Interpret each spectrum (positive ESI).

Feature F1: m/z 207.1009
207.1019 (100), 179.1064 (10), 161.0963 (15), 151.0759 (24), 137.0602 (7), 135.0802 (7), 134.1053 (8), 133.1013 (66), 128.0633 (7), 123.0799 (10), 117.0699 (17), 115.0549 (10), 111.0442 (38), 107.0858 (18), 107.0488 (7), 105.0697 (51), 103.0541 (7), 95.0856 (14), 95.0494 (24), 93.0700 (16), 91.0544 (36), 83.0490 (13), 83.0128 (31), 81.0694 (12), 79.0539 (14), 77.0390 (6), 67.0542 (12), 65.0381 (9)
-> Ion C12H15O3+, likely [M+H]+ of C12H14O3; structure open. Likely class: Pyrans. Observed at 8.0 min.
Peak formulas, by exact mass: 65.0381 C5H5+ | 67.0542 C5H7+ | 77.0390 C6H5+ | 79.0539 C6H7+ | 81.0694 C6H9+ | 83.0128 C4H3O2+ | 83.0490 C5H7O+ | 91.0544 C7H7+ | 93.0700 C7H9+ | 95.0494 C6H7O+ | 95.0856 C7H11+ | 103.0541 C8H7+ | 105.0697 C8H9+ | 107.0488 C7H7O+ | 107.0858 C8H11+ | 111.0442 C6H7O2+ loss of C6H8O | 115.0549 C9H7+ loss of C3H8O3 | 117.0699 C9H9+ loss of C3H6O3 | 123.0799 C8H11O+ loss of C4H4O2 | 133.1013 C10H13+ loss of C2H2O3 | 135.0802 C9H11O+ loss of C3H4O2 | 137.0602 C8H9O2+ loss of C4H6O | 151.0759 C9H11O2+ loss of C3H4O | 161.0963 C11H13O+ loss of CH2O2 | 179.1064 C11H15O2+ loss of CO | 207.1019 precursor

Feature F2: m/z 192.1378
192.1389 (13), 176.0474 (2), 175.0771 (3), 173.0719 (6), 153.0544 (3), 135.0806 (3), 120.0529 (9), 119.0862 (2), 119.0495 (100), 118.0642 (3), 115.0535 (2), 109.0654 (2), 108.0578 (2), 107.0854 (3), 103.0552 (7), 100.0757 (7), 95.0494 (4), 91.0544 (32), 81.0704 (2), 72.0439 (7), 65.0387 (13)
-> The ion is C12H18NO+. Likely class: Benzene and substituted derivatives. Observed at 8.0 min.
Peak formulas, by exact mass: 65.0387 C5H5+ | 72.0439 C3H6NO+ | 91.0544 C7H7+ | 95.0494 C6H7O+ loss of C6H11N | 100.0757 C5H10NO+ loss of C7H8 | 103.0552 C8H7+ loss of C4H11NO | 119.0495 C8H7O+ loss of C4H11N | 192.1389 precursor

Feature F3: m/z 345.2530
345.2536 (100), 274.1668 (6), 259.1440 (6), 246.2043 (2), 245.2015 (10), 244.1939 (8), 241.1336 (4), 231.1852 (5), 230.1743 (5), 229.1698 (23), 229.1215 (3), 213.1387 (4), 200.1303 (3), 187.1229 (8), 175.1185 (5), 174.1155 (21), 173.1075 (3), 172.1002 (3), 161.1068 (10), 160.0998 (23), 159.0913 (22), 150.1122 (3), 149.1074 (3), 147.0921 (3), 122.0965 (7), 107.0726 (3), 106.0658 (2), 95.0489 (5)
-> Level 4: C21H32N2O2 | [M+H]+. Observed at 8.1 min.
Peak formulas, by exact mass: 95.0489 C6H7O+ | 106.0658 C7H8N+ | 107.0726 C7H9N+• | 122.0965 C8H12N+ | 147.0921 C9H11N2+ | 149.1074 C9H13N2+ | 159.0913 C10H11N2+ | 160.0998 C10H12N2+• | 161.1068 C10H13N2+ | 172.1002 C11H12N2+• | 173.1075 C11H13N2+ | 174.1155 C11H14N2+• | 187.1229 C12H15N2+ | 200.1303 C13H16N2+• | 213.1387 C14H17N2+ | 229.1215 C15H17O2+ | 229.1698 C15H21N2+ | 231.1852 C15H23N2+ | 244.1939 C16H24N2+• | 245.2015 C16H25N2+ | 259.1440 C15H19N2O2+ loss of C6H14 | 274.1668 C16H22N2O2+• | 345.2536 precursor

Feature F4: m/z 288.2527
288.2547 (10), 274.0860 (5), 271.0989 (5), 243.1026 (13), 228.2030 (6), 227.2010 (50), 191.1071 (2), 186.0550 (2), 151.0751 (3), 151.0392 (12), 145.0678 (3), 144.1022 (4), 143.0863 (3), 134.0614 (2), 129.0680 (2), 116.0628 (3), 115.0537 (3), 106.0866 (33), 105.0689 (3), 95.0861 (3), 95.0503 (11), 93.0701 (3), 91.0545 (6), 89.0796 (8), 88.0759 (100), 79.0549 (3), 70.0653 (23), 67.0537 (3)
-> Tentative: Lauryl diethanolamide (C16H33NO3, [M+H]+), C(O)CN(CCO)C(=O)CCCCCCCCCCC, or a close isomer. Chain, branch and double-bond positions are not determined. Class: Lipids and lipid-like molecules > Fatty Acyls. Observed at 8.2 min.
Peak formulas, by exact mass: 67.0537 C5H7+ | 70.0653 C4H8N+ | 88.0759 C4H10NO+ | 95.0861 C7H11+ | 106.0866 C4H12NO2+ | 227.2010 C14H27O2+ loss of C2H7NO | 288.2547 precursor

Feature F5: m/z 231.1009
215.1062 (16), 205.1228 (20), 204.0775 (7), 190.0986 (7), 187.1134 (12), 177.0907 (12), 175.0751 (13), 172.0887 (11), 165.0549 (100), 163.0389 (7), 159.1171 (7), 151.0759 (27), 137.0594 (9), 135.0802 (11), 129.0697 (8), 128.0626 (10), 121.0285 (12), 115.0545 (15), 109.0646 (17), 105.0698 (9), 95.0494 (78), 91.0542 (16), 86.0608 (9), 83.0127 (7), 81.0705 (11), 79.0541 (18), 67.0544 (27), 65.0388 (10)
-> The ion is C14H15O3+. Observed at 8.2 min.
Peak formulas, by exact mass: 65.0388 C5H5+ | 67.0544 C5H7+ | 79.0541 C6H7+ | 81.0705 C6H9+ | 83.0127 C4H3O2+ | 91.0542 C7H7+ | 95.0494 C6H7O+ | 105.0698 C8H9+ | 109.0646 C7H9O+ | 115.0545 C9H7+ | 121.0285 C7H5O2+ | 128.0626 C10H8+• | 129.0697 C10H9+ | 135.0802 C9H11O+ loss of C5H4O2 | 137.0594 C8H9O2+ loss of C6H6O | 151.0759 C9H11O2+ loss of C5H4O | 159.1171 C12H15+ loss of C2O3 | 163.0389 C9H7O3+ loss of C5H8 | 165.0549 C9H9O3+ loss of C5H6 | 172.0887 C12H12O+• | 175.0751 C11H11O2+ loss of C3H4O | 177.0907 C11H13O2+ loss of C3H2O

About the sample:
Organism or sample type: Penicillium chrysogenum
Instrument: impact II
Preparation in this study: Fungal extracts analyzed on a Bruker Impact II QTOF mass spectrometer.
Material: fungal extract
Project: Set of Amazonian fungal strains part 3
Accession: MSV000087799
